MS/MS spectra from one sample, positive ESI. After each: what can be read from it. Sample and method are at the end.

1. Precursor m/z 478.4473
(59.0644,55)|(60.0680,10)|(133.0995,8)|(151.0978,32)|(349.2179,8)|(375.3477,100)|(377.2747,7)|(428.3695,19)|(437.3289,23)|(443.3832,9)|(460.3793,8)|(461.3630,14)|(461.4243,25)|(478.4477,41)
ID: Unknown. Retention time: 4.6 min.

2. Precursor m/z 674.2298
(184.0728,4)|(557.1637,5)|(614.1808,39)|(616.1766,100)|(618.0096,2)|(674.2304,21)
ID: No annotation. Retention time: 4.6 min.

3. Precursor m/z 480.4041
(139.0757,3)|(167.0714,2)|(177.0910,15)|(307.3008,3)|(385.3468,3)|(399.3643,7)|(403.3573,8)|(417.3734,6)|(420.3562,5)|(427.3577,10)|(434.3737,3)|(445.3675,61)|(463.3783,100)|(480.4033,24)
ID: Composition C29H54NO4+; not identified further. Confidence 1.00. Retention time: 5.5 min.
Fragment ions: 480.4033 = precursor; 463.3783 = C29H51O4+; 445.3675 = C29H49O3+; 427.3577 = C29H47O2+; 417.3734 = C28H49O2+; 403.3573 = C27H47O2+; 399.3643 = C28H47O+; 177.0910 = C11H13O2+

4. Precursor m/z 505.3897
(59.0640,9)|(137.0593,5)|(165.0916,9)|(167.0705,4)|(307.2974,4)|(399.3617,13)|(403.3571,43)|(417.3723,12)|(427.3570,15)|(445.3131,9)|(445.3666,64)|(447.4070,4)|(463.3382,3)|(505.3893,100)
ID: Best formula C31H52O5 as [M+H]+; not identified further. Retention time: 4.9 min.
Fragment ions: 505.3893 = precursor; 445.3666 = C29H49O3+; 427.3570 = C29H47O2+; 417.3723 = C28H49O2+; 403.3571 = C27H47O2+; 399.3617 = C28H47O+; 167.0705 = C9H11O3+; 165.0916 = C10H13O2+; 137.0593 = C8H9O2+

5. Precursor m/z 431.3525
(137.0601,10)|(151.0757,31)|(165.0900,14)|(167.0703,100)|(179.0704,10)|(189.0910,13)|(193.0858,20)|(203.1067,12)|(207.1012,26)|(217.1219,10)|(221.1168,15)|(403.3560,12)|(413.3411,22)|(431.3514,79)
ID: Composition C28H47O3+; not identified further. Confidence 0.99. Retention time: 5.3 min.
Fragment ions: 431.3514 = precursor; 413.3411 = C28H45O2+; 403.3560 = C27H47O2+; 221.1168 = C13H17O3+; 217.1219 = C14H17O2+; 207.1012 = C12H15O3+; 203.1067 = C13H15O2+; 193.0858 = C11H13O3+; 189.0910 = C12H13O2+; 179.0704 = C10H11O3+; 167.0703 = C9H11O3+; 151.0757 = C9H11O2+; 137.0601 = C8H9O2+

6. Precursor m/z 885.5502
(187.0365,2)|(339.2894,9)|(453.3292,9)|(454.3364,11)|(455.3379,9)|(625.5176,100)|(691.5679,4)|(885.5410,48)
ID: Likely formula C47H81O13P ([M+H]+, ion C47H82O13P+). Confidence 0.94. Retention time: 5.3 min.
Fragment ions: 885.5410 = precursor; 455.3379 = C26H47O6+; 339.2894 = C21H39O3+

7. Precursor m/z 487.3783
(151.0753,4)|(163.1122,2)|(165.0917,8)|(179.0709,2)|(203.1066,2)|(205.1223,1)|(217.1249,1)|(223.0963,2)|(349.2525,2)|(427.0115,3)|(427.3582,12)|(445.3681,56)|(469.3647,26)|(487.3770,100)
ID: Composition C31H51O4+; not identified further. Confidence 1.00. Retention time: 4.5 min.
Fragment ions: 487.3770 = precursor; 445.3681 = C29H49O3+; 427.3582 = C29H47O2+; 165.0917 = C10H13O2+; 151.0753 = C9H11O2+

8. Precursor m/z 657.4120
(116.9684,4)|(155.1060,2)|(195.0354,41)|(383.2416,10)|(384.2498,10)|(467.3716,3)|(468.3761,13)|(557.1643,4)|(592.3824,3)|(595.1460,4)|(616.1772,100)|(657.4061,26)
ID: Unassigned. Retention time: 4.8 min.

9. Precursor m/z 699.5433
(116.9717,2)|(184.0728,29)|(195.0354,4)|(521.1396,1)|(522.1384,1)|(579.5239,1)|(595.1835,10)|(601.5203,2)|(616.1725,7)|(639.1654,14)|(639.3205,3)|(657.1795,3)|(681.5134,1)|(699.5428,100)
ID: Level 3: SM 34:3;O2 | C39H75N2O6P | [M+H]+. Retention time: 4.6 min.
Fragment ions: 699.5428 = precursor; 184.0728 = C5H15NO4P+

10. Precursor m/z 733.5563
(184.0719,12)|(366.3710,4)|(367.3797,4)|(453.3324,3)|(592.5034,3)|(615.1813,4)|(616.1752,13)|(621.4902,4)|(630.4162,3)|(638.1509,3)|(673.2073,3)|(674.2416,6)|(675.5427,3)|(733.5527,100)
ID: No confident match or formula. Retention time: 5.3 min.

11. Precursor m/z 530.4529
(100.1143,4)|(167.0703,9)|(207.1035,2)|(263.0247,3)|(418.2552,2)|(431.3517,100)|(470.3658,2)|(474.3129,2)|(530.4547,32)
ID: Composition C34H60NO3+; not identified further. Confidence 0.97. Retention time: 5.4 min.
Fragment ions: 530.4547 = precursor; 431.3517 = C28H47O3+; 167.0703 = C9H11O3+

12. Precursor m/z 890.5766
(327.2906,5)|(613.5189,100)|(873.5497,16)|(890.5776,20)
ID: Likely formula C46H81O13P ([M+NH4]+, ion C46H85NO13P+). Confidence 0.99. Retention time: 5.6 min.
Fragment ions: 890.5776 = precursor; 873.5497 = C46H82O13P+; 613.5189 = C40H69O4+; 327.2906 = C20H39O3+

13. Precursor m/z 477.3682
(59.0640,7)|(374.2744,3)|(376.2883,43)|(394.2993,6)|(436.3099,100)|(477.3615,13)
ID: Unknown. Retention time: 4.4 min.

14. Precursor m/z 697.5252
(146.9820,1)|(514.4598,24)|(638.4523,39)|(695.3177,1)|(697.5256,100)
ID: Lipid SM 32:1;O2 (C37H75N2O6P, [M+Na]+); chains and positions are not fixed. Confidence 0.96. Retention time: 5.0 min.
Fragment ions: 697.5256 = precursor; 638.4523 = C34H66NNaO6P+

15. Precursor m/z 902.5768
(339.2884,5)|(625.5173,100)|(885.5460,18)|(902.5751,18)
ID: Likely formula C47H81O13P ([M+NH4]+, ion C47H85NO13P+). Confidence 1.00. Retention time: 5.4 min.
Fragment ions: 902.5751 = precursor; 885.5460 = C47H82O13P+; 339.2884 = C21H39O3+

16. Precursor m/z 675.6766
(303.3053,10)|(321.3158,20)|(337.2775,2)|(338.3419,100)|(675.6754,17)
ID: Composition C44H87N2O2+; not identified further. Class: Fatty Acyls. Confidence 0.98. Retention time: 4.4 min.
Fragment ions: 675.6754 = precursor; 338.3419 = C22H44NO+; 321.3158 = C22H41O+; 303.3053 = C22H39+

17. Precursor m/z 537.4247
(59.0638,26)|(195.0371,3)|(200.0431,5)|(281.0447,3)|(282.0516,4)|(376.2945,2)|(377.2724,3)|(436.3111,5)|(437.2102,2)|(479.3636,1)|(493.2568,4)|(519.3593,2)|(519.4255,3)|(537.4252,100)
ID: Unassigned. Retention time: 4.3 min.

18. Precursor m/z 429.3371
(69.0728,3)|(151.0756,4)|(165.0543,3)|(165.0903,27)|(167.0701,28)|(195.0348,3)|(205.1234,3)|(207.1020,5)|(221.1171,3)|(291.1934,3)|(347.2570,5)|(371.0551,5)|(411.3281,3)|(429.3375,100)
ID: Composition C28H45O3+; not identified further. Confidence 0.97. Retention time: 4.7 min.
Fragment ions: 429.3375 = precursor; 411.3281 = C28H43O2+; 347.2570 = C22H35O3+; 221.1171 = C13H17O3+; 207.1020 = C12H15O3+; 205.1234 = C13H17O2+; 167.0701 = C9H11O3+; 165.0903 = C10H13O2+; 165.0543 = C9H9O3+; 151.0756 = C9H11O2+

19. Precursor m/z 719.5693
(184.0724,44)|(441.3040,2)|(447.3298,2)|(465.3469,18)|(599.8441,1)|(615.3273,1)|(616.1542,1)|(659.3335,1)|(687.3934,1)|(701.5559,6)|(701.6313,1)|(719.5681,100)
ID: Likely formula C39H79N2O7P ([M+H]+, ion C39H80N2O7P+). Confidence 0.91. Retention time: 4.8 min.
Fragment ions: 719.5681 = precursor; 701.5559 = C39H78N2O6P+; 465.3469 = C23H50N2O5P+; 184.0724 = C9H12O4+•

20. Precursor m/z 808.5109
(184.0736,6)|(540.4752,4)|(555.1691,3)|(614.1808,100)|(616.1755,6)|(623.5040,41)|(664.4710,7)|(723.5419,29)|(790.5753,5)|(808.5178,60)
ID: Fragments are those of a phosphatidylserine. Mass fits PS 38:6, C44H74NO10P, as [M+H]+. Retention time: 5.2 min.
Fragment ions: 808.5178 = precursor; 664.4710 = C38H67NO6P+

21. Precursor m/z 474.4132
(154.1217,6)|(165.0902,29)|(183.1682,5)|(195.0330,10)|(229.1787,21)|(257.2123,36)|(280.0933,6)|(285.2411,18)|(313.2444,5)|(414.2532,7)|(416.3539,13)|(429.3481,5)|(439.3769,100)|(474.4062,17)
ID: Lipid: DG 24:0 (C27H52O5, [M+NH4]+). Retention time: 5.3 min.
Fragment ions: 439.3769 = C27H51O4+; 285.2411 = C17H33O3+; 257.2123 = C15H29O3+; 229.1787 = C13H25O3+; 165.0902 = C10H13O2+

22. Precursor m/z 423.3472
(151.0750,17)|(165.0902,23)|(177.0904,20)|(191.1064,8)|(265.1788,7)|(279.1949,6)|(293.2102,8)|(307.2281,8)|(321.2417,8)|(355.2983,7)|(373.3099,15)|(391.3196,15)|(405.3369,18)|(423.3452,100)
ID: Ion formula probably C26H47O4+. Confidence 0.69. Retention time: 4.9 min.
Fragment ions: 423.3452 = precursor; 405.3369 = C26H45O3+; 391.3196 = C25H43O3+; 373.3099 = C25H41O2+; 355.2983 = C25H39O+; 321.2417 = C20H33O3+; 307.2281 = C19H31O3+; 293.2102 = C18H29O3+; 279.1949 = C17H27O3+; 265.1788 = C16H25O3+; 191.1064 = C12H15O2+; 177.0904 = C11H13O2+; 165.0902 = C10H13O2+; 151.0750 = C9H11O2+

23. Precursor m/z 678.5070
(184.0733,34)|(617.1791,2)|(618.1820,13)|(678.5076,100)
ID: Lipid: PC 28:0 (C36H72NO8P, [M+H]+). Retention time: 5.1 min.
Fragment ions: 678.5076 = precursor; 184.0733 = C5H15NO4P+

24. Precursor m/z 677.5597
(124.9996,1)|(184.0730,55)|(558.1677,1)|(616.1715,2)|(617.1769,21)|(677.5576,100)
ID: sphingomyelin; SM 32:0;O2; C37H77N2O6P; [M+H]+. Only the total of carbons and double bonds is known. Retention time: 5.3 min.
Fragment ions: 677.5576 = precursor; 184.0730 = C5H15NO4P+

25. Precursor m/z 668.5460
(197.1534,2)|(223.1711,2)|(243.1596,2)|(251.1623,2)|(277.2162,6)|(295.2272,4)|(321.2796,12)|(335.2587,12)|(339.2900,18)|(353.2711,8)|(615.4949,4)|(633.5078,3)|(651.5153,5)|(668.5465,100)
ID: Composition C39H74NO7+; not identified further. Confidence 0.98. Retention time: 4.9 min.
Fragment ions: 668.5465 = precursor; 633.5078 = C39H69O6+; 339.2900 = C21H39O3+; 335.2587 = C21H35O3+; 321.2796 = C21H37O2+; 295.2272 = C18H31O3+; 277.2162 = C18H29O2+; 243.1596 = C13H23O4+; 197.1534 = C12H21O2+

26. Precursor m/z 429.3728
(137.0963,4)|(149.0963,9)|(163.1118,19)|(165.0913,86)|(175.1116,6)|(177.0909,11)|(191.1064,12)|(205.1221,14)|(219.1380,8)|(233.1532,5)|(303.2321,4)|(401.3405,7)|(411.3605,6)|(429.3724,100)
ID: Composition C29H49O2+; not identified further. Confidence 0.99. Retention time: 5.4 min.
Fragment ions: 429.3724 = precursor; 411.3605 = C29H47O+; 401.3405 = C27H45O2+; 303.2321 = C20H31O2+; 233.1532 = C15H21O2+; 219.1380 = C14H19O2+; 205.1221 = C13H17O2+; 191.1064 = C12H15O2+; 177.0909 = C11H13O2+; 175.1116 = C12H15O+; 165.0913 = C10H13O2+; 163.1118 = C11H15O+; 149.0963 = C10H13O+; 137.0963 = C9H13O+

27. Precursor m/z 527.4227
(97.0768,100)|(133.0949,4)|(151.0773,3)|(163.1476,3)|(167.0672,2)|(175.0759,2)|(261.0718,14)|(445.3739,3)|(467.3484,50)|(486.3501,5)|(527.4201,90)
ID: Not annotated. Retention time: 5.3 min.

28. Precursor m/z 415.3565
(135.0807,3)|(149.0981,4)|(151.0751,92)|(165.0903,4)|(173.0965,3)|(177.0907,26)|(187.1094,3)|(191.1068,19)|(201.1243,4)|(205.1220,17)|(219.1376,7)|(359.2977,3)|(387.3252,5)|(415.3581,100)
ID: Composition C28H47O2+; not identified further. Confidence 0.99. Retention time: 5.2 min.
Fragment ions: 415.3581 = precursor; 387.3252 = C26H43O2+; 219.1376 = C14H19O2+; 205.1220 = C13H17O2+; 191.1068 = C12H15O2+; 177.0907 = C11H13O2+; 151.0751 = C9H11O2+
Structure candidates for C28H46O2 [M+H]+, most likely first: CC(C)=CCCC(C)CCCC(C)CCCC1(C)CCc2cc(O)c(C)c(C)c2O1 (0.08); CC(C)=CCCC(C)CCCC(C)CCCC1(C)CCc2c(C)c(O)cc(C)c2O1 (0.07); something else (0.85)

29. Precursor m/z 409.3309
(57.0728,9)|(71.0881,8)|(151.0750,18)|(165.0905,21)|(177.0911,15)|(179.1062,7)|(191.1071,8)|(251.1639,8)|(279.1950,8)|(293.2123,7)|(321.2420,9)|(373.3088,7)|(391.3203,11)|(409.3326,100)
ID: Precursor ion composition C25H45O4+; no structure assigned. Retention time: 4.9 min.
Fragment ions: 409.3326 = precursor; 391.3203 = C25H43O3+; 373.3088 = C25H41O2+; 321.2420 = C20H33O3+; 293.2123 = C18H29O3+; 279.1950 = C17H27O3+; 251.1639 = C15H23O3+; 191.1071 = C12H15O2+; 179.1062 = C11H15O2+; 177.0911 = C11H13O2+; 165.0905 = C10H13O2+; 151.0750 = C9H11O2+

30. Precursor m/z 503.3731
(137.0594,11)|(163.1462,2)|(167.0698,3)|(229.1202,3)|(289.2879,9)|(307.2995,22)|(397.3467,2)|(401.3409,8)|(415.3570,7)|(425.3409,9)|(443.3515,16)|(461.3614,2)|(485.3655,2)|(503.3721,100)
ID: Composition C31H51O5+; not identified further. Confidence 0.98. Retention time: 5.0 min.
Fragment ions: 503.3721 = precursor; 485.3655 = C31H49O4+; 461.3614 = C29H49O4+; 443.3515 = C29H47O3+; 425.3409 = C29H45O2+; 415.3570 = C28H47O2+; 401.3409 = C27H45O2+; 397.3467 = C28H45O+; 307.2995 = C21H39O+; 289.2879 = C21H37+; 167.0698 = C9H11O3+; 137.0594 = C8H9O2+

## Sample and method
Organism: Homo sapiens
Study design: Lipidomics of subcutaneous white adipose tissue biopsies from patients carrying different hormone-sensitive lipase (HSL) variants. The design compares wild type, heterozygous and knockout HSL carriers.
Material: white subcutaneous adipose tissue
Method: QTOF positive mode
Dataset: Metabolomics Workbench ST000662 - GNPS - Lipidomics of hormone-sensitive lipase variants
Tags: Metabolomics Workbench, ST000662, MS analysis
